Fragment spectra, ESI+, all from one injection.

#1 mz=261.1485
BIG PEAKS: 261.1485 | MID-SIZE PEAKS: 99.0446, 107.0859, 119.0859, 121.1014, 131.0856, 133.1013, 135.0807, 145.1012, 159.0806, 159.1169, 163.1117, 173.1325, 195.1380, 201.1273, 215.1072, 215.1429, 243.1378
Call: Composition C16H21O3+; not identified further. It comes off at 7.8 min.
Assigned peaks: m/z 261.1485 C16H21O3+ (precursor) | m/z 243.1378 C16H19O2+ loss of H2O | m/z 215.1429 C15H19O+ loss of CH2O2 | m/z 215.1072 C14H15O2+ loss of C2H6O | m/z 201.1273 C14H17O+ loss of C2H4O2 | m/z 195.1380 C12H19O2+ loss of C4H2O | m/z 173.1325 C13H17+ loss of C3H4O3 | m/z 163.1117 C11H15O+ loss of C5H6O2 | m/z 159.0806 C11H11O+ | m/z 135.0807 C9H11O+ | m/z 131.0856 C10H11+ | m/z 119.0859 C9H11+ | m/z 107.0859 C8H11+ | m/z 99.0446 C5H7O2+

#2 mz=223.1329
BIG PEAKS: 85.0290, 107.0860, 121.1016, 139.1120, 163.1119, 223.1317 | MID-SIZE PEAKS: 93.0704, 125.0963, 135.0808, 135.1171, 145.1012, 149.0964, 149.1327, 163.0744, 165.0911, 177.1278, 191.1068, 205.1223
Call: No confident match or formula. It comes off at 8.0 min.

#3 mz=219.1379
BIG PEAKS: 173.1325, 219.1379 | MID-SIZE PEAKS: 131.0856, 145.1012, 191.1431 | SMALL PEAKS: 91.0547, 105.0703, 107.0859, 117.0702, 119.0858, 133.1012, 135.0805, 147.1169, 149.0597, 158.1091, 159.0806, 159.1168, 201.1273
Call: Composition C14H19O2+; not identified further. It comes off at 7.8 min.
Assigned peaks: m/z 219.1379 C14H19O2+ (precursor) | m/z 191.1431 C13H19O+ loss of CO | m/z 173.1325 C13H17+ loss of CH2O2 | m/z 149.0597 C9H9O2+ loss of C5H10 | m/z 131.0856 C10H11+ loss of C4H8O2 | m/z 119.0858 C9H11+ | m/z 117.0702 C9H9+ | m/z 105.0703 C8H9+

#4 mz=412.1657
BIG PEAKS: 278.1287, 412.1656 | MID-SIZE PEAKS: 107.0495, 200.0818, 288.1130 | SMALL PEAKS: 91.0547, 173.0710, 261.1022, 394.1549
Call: C25H21N3O3, seen as [M+H]+. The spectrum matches Coelenteramide, OC(Cc1ccc(O)cc1)=Nc1ncc(-c2ccc(O)cc2)nc1Cc1ccccc1 (MSI level 2). It comes off at 7.9 min.
Assigned peaks: m/z 412.1656 C25H22N3O3+ (precursor) | m/z 394.1549 C25H20N3O2+ loss of H2O | m/z 288.1130 C18H14N3O+ | m/z 278.1287 C17H16N3O+ | m/z 261.1022 C17H13N2O+ (*c1ncc(-c2ccc(O)cc2)nc1Cc1ccccc1) | m/z 200.0818 C11H10N3O+ | m/z 107.0495 C7H7O+ hydroxybenzyl | m/z 91.0547 C7H7+ benzyl/tropylium

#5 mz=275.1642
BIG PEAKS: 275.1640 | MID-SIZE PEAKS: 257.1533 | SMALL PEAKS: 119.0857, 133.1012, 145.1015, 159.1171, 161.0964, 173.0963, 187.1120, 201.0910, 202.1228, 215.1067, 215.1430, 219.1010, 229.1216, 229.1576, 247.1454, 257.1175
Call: Composition C17H23O3+; not identified further. It comes off at 7.7 min.
Assigned peaks: m/z 275.1640 C17H23O3+ (precursor) | m/z 257.1533 C17H21O2+ loss of H2O | m/z 215.1430 C15H19O+ loss of C2H4O2 | m/z 215.1067 C14H15O2+ loss of C3H8O | m/z 201.0910 C13H13O2+ loss of C4H10O | m/z 187.1120 C13H15O+ loss of C4H8O2 | m/z 119.0857 C9H11+

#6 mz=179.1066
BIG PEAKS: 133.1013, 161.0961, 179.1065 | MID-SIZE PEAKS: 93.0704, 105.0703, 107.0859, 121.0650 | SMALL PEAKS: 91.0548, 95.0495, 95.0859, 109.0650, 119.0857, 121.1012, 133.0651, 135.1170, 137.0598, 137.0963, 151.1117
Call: Composition C11H15O2+; not identified further. It comes off at 7.6 min.
Assigned peaks: m/z 179.1065 C11H15O2+ (precursor) | m/z 151.1117 C10H15O+ loss of CO | m/z 137.0963 C9H13O+ loss of C2H2O | m/z 137.0598 C8H9O2+ loss of C3H6 | m/z 135.1170 C10H15+ loss of CO2 | m/z 133.0651 C9H9O+ loss of C2H6O | m/z 121.0650 C8H9O+ loss of C3H6O | m/z 119.0857 C9H11+ loss of C2H4O2 | m/z 107.0859 C8H11+ loss of C3H4O2 | m/z 105.0703 C8H9+ loss of C3H6O2 | m/z 93.0704 C7H9+ loss of C4H6O2 | m/z 91.0548 C7H7+ loss of C4H8O2

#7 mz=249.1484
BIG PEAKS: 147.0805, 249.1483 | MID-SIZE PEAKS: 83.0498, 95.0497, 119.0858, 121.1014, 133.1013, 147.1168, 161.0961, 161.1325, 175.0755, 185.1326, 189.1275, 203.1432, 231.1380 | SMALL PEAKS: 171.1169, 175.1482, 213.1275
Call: Composition C15H21O3+; not identified further. It comes off at 7.6 min.
Assigned peaks: m/z 249.1483 C15H21O3+ (precursor) | m/z 231.1380 C15H19O2+ loss of H2O | m/z 213.1275 C15H17O+ loss of 2 H2O | m/z 203.1432 C14H19O+ loss of CH2O2 | m/z 189.1275 C13H17O+ loss of C2H4O2 | m/z 185.1326 C14H17+ loss of CH2O2 + H2O | m/z 175.1482 C13H19+ loss of C2H2O3 | m/z 175.0755 C11H11O2+ loss of C4H10O | m/z 171.1169 C13H15+ loss of C2H6O3 | m/z 161.1325 C12H17+ loss of C3H4O3 | m/z 147.1168 C11H15+ | m/z 147.0805 C10H11O+ | m/z 119.0858 C9H11+ | m/z 95.0497 C6H7O+ | m/z 83.0498 C5H7O+

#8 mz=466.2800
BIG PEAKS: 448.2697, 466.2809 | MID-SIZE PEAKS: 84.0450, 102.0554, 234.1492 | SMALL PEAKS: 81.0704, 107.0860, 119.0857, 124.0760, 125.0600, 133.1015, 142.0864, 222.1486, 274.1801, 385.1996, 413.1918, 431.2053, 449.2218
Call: Composition C25H40NO7+; not identified further. It comes off at 7.8 min.
Assigned peaks: m/z 466.2809 C25H40NO7+ (precursor) | m/z 448.2697 C25H38NO6+ loss of H2O | m/z 274.1801 C17H24NO2+ | m/z 234.1492 C14H20NO2+ | m/z 222.1486 C13H20NO2+ | m/z 142.0864 C7H12NO2+ | m/z 125.0600 C7H9O2+ | m/z 124.0760 C7H10NO+ | m/z 119.0857 C9H11+ | m/z 102.0554 C4H8NO2+ | m/z 84.0450 C4H6NO+ | m/z 81.0704 C6H9+

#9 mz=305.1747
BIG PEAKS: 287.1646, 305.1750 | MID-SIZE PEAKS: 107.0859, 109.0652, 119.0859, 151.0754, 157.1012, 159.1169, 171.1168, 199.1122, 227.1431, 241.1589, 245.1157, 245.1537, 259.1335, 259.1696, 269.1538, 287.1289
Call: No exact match. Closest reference: parthenolide, C=C1C(=O)OC2C1CCC(C)=CCCC1(C)OC21 ([M+H]+ 249.1485), shifted by +56.0262 (+C3H4O). (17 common, 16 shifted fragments) Likely C18H24O4, observed as [M+H]+. The scaffold is a hypothesis. It comes off at 7.9 min.
Assigned peaks: m/z 305.1750 C18H25O4+ (precursor) | m/z 287.1646 C18H23O3+ loss of H2O | m/z 269.1538 C18H21O2+ loss of 2 H2O | m/z 259.1696 C17H23O2+ loss of CH2O2 | m/z 259.1335 C16H19O3+ loss of C2H6O | m/z 245.1537 C16H21O2+ loss of C2H4O2 | m/z 241.1589 C17H21O+ loss of CH2O2 + H2O | m/z 227.1431 C16H19O+ loss of C2H6O3 | m/z 199.1122 C14H15O+ | m/z 171.1168 C13H15+ | m/z 151.0754 C9H11O2+ | m/z 119.0859 C9H11+ | m/z 109.0652 C7H9O+ | m/z 107.0859 C8H11+

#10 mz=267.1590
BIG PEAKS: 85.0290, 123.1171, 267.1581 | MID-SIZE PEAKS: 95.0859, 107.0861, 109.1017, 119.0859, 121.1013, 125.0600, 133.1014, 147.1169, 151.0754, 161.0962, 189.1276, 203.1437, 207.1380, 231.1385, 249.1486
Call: Composition C15H23O4+; not identified further. It comes off at 7.9 min.
Assigned peaks: m/z 267.1581 C15H23O4+ (precursor) | m/z 249.1486 C15H21O3+ loss of H2O | m/z 231.1385 C15H19O2+ loss of 2 H2O | m/z 207.1380 C13H19O2+ loss of C2H4O2 | m/z 203.1437 C14H19O+ loss of CH2O2 + H2O | m/z 189.1276 C13H17O+ loss of C2H6O3 | m/z 151.0754 C9H11O2+ | m/z 147.1169 C11H15+ | m/z 125.0600 C7H9O2+ | m/z 123.1171 C9H15+ | m/z 119.0859 C9H11+ | m/z 109.1017 C8H13+ | m/z 107.0861 C8H11+ | m/z 95.0859 C7H11+ | m/z 85.0290 C4H5O2+

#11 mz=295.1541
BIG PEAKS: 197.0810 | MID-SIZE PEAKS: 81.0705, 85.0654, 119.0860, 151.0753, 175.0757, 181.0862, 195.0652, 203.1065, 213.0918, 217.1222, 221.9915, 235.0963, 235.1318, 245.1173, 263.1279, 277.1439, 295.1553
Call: Ion C16H23O5+, likely [M+H]+ of C16H22O5; structure open. It comes off at 8.0 min.
Assigned peaks: m/z 295.1553 C16H23O5+ (precursor) | m/z 277.1439 C16H21O4+ loss of H2O | m/z 263.1279 C15H19O4+ loss of CH4O | m/z 245.1173 C15H17O3+ loss of CH6O2 | m/z 235.0963 C13H15O4+ loss of C3H8O | m/z 217.1222 C14H17O2+ loss of C2H6O3 | m/z 213.0918 C14H13O2+ loss of C2H10O3 | m/z 203.1065 C13H15O2+ loss of C3H8O3 | m/z 197.0810 C10H13O4+ loss of C6H10O | m/z 195.0652 C10H11O4+ | m/z 181.0862 C10H13O3+ | m/z 175.0757 C11H11O2+ | m/z 151.0753 C9H11O2+ | m/z 119.0860 C9H11+ | m/z 85.0654 C5H9O+ | m/z 81.0705 C6H9+
Chance of each structure for C16H22O5 [M+H]+: 0.21 COC1=C(OC)C(=O)C(CC=C(C)CCCO)=C(C)C1=O | 0.79 other

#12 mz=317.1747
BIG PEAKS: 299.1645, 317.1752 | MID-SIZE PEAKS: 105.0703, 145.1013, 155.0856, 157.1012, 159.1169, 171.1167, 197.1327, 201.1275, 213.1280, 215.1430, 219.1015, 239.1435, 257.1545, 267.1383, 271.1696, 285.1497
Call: Composition C19H25O4+; not identified further. It comes off at 7.7 min.
Assigned peaks: m/z 317.1752 C19H25O4+ (precursor) | m/z 299.1645 C19H23O3+ loss of H2O | m/z 285.1497 C18H21O3+ loss of CH4O | m/z 271.1696 C18H23O2+ loss of CH2O2 | m/z 267.1383 C18H19O2+ loss of CH6O2 | m/z 257.1545 C17H21O2+ loss of C2H4O2 | m/z 239.1435 C17H19O+ loss of C2H6O3 | m/z 219.1015 C13H15O3+ loss of C6H10O | m/z 215.1430 C15H19O+ | m/z 213.1280 C15H17O+ | m/z 201.1275 C14H17O+ | m/z 197.1327 C15H17+ | m/z 171.1167 C13H15+ | m/z 155.0856 C12H11+ | m/z 105.0703 C8H9+

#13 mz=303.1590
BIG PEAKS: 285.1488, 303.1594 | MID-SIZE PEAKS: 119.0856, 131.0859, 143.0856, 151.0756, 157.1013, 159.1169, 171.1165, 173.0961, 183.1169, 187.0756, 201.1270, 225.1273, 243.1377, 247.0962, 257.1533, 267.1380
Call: Composition C18H23O4+; not identified further. It comes off at 7.6 min.
Assigned peaks: m/z 303.1594 C18H23O4+ (precursor) | m/z 285.1488 C18H21O3+ loss of H2O | m/z 267.1380 C18H19O2+ loss of 2 H2O | m/z 257.1533 C17H21O2+ loss of CH2O2 | m/z 247.0962 C14H15O4+ loss of C4H8 | m/z 243.1377 C16H19O2+ loss of C2H4O2 | m/z 225.1273 C16H17O+ loss of C2H6O3 | m/z 201.1270 C14H17O+ | m/z 187.0756 C12H11O2+ | m/z 183.1169 C14H15+ | m/z 171.1165 C13H15+ | m/z 151.0756 C9H11O2+ | m/z 143.0856 C11H11+ | m/z 131.0859 C10H11+ | m/z 119.0856 C9H11+

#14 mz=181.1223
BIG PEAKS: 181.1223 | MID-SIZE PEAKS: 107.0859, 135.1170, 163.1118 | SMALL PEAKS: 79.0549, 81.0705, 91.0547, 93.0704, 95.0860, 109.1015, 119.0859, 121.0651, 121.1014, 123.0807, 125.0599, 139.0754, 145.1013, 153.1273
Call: Level 2: Dihydroactinidiolide | C11H16O2 | [M+H]+ | CC1(C)CCCC2(C)OC(=O)C=C12. It comes off at 7.8 min.
Assigned peaks: m/z 181.1223 C11H17O2+ (precursor) | m/z 163.1118 C11H15O+ loss of H2O | m/z 153.1273 C10H17O+ loss of CO | m/z 139.0754 C8H11O2+ loss of C3H6 | m/z 135.1170 C10H15+ loss of CH2O2 | m/z 125.0599 C7H9O2+ loss of C4H8 | m/z 123.0807 C8H11O+ loss of C3H6O | m/z 121.0651 C8H9O+ loss of C3H8O | m/z 119.0859 C9H11+ loss of C2H6O2 | m/z 109.1015 C8H13+ loss of C3H4O2 | m/z 107.0859 C8H11+ loss of C3H6O2 | m/z 95.0860 C7H11+ loss of C4H6O2 | m/z 93.0704 C7H9+ loss of C4H8O2 | m/z 91.0547 C7H7+ loss of C4H10O2 | m/z 81.0705 C6H9+ | m/z 79.0549 C6H7+

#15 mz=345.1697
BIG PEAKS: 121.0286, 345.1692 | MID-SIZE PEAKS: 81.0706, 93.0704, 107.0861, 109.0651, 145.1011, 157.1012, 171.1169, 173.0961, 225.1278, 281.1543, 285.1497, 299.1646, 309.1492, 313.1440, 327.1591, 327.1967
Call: The ion is best explained as C20H25O5+. It comes off at 8.0 min.
Assigned peaks: m/z 345.1692 C20H25O5+ (precursor) | m/z 327.1591 C20H23O4+ loss of H2O | m/z 313.1440 C19H21O4+ loss of CH4O | m/z 309.1492 C20H21O3+ loss of 2 H2O | m/z 299.1646 C19H23O3+ loss of CH2O2 | m/z 285.1497 C18H21O3+ loss of C2H4O2 | m/z 281.1543 C19H21O2+ loss of CH2O2 + H2O | m/z 225.1278 C16H17O+ | m/z 171.1169 C13H15+ | m/z 121.0286 C7H5O2+ | m/z 109.0651 C7H9O+ | m/z 107.0861 C8H11+ | m/z 93.0704 C7H9+ | m/z 81.0706 C6H9+

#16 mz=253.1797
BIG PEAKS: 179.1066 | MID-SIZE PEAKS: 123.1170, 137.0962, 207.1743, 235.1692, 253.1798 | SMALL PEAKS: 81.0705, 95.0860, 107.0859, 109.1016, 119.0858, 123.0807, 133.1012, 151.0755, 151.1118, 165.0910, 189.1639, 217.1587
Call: Ion C15H25O3+, likely [M+H]+ of C15H24O3; structure open. It comes off at 7.8 min.
Assigned peaks: m/z 253.1798 C15H25O3+ (precursor) | m/z 235.1692 C15H23O2+ loss of H2O | m/z 207.1743 C14H23O+ loss of CH2O2 | m/z 189.1639 C14H21+ loss of CH2O2 + H2O | m/z 179.1066 C11H15O2+ loss of C4H10O | m/z 151.1118 C10H15O+ | m/z 137.0962 C9H13O+ | m/z 123.1170 C9H15+ | m/z 119.0858 C9H11+ | m/z 109.1016 C8H13+ | m/z 107.0859 C8H11+ | m/z 95.0860 C7H11+

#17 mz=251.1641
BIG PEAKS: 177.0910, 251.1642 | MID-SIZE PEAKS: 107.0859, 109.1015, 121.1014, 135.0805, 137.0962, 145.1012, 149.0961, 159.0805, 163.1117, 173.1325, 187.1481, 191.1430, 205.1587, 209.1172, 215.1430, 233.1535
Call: Ion C15H23O3+, likely [M+H]+ of C15H22O3; structure open. It comes off at 7.7 min.
Assigned peaks: m/z 251.1642 C15H23O3+ (precursor) | m/z 233.1535 C15H21O2+ loss of H2O | m/z 215.1430 C15H19O+ loss of 2 H2O | m/z 209.1172 C12H17O3+ loss of C3H6 | m/z 205.1587 C14H21O+ loss of CH2O2 | m/z 191.1430 C13H19O+ loss of C2H4O2 | m/z 187.1481 C14H19+ loss of CH2O2 + H2O | m/z 177.0910 C11H13O2+ loss of C4H10O | m/z 173.1325 C13H17+ loss of C2H6O3 | m/z 163.1117 C11H15O+ loss of C4H8O2 | m/z 149.0961 C10H13O+ | m/z 137.0962 C9H13O+ | m/z 135.0805 C9H11O+ | m/z 109.1015 C8H13+ | m/z 107.0859 C8H11+

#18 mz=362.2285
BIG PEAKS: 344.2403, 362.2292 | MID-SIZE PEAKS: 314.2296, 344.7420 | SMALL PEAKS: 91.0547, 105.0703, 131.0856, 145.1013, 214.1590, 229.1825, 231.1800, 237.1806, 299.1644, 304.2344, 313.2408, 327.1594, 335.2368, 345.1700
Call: Unknown. It comes off at 7.7 min.

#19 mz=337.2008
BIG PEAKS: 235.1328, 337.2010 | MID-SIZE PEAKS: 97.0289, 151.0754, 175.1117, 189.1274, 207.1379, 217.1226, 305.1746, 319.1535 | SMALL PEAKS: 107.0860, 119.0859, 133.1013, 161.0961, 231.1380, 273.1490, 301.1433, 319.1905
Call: Ion C19H29O5+, likely [M+H]+ of C19H28O5; structure open. It comes off at 7.7 min.
Assigned peaks: m/z 337.2010 C19H29O5+ (precursor) | m/z 319.1905 C19H27O4+ loss of H2O | m/z 305.1746 C18H25O4+ loss of CH4O | m/z 273.1490 C17H21O3+ loss of C2H8O2 | m/z 235.1328 C14H19O3+ | m/z 231.1380 C15H19O2+ | m/z 217.1226 C14H17O2+ | m/z 207.1379 C13H19O2+ | m/z 189.1274 C13H17O+ | m/z 175.1117 C12H15O+ | m/z 151.0754 C9H11O2+ | m/z 119.0859 C9H11+ | m/z 107.0860 C8H11+ | m/z 97.0289 C5H5O2+

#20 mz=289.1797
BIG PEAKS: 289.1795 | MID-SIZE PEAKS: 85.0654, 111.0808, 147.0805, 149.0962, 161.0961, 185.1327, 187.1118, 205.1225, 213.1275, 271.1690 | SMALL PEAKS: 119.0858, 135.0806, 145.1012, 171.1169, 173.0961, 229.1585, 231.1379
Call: Composition C18H25O3+; not identified further. It comes off at 7.8 min.
Assigned peaks: m/z 289.1795 C18H25O3+ (precursor) | m/z 271.1690 C18H23O2+ loss of H2O | m/z 231.1379 C15H19O2+ loss of C3H6O | m/z 229.1585 C16H21O+ loss of C2H4O2 | m/z 213.1275 C15H17O+ loss of C3H8O2 | m/z 205.1225 C13H17O2+ loss of C5H8O | m/z 187.1118 C13H15O+ | m/z 185.1327 C14H17+ | m/z 171.1169 C13H15+ | m/z 149.0962 C10H13O+ | m/z 147.0805 C10H11O+ | m/z 135.0806 C9H11O+ | m/z 119.0858 C9H11+ | m/z 111.0808 C7H11O+ | m/z 85.0654 C5H9O+

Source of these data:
Source given for the study: environmental samples
Mass spectrometer: Q Exactive
Preparation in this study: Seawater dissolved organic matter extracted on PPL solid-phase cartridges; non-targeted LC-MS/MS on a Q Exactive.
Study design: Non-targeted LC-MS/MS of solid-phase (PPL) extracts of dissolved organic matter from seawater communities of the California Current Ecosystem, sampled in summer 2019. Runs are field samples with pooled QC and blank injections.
Extract: PPL solid-phase extraction
Setting: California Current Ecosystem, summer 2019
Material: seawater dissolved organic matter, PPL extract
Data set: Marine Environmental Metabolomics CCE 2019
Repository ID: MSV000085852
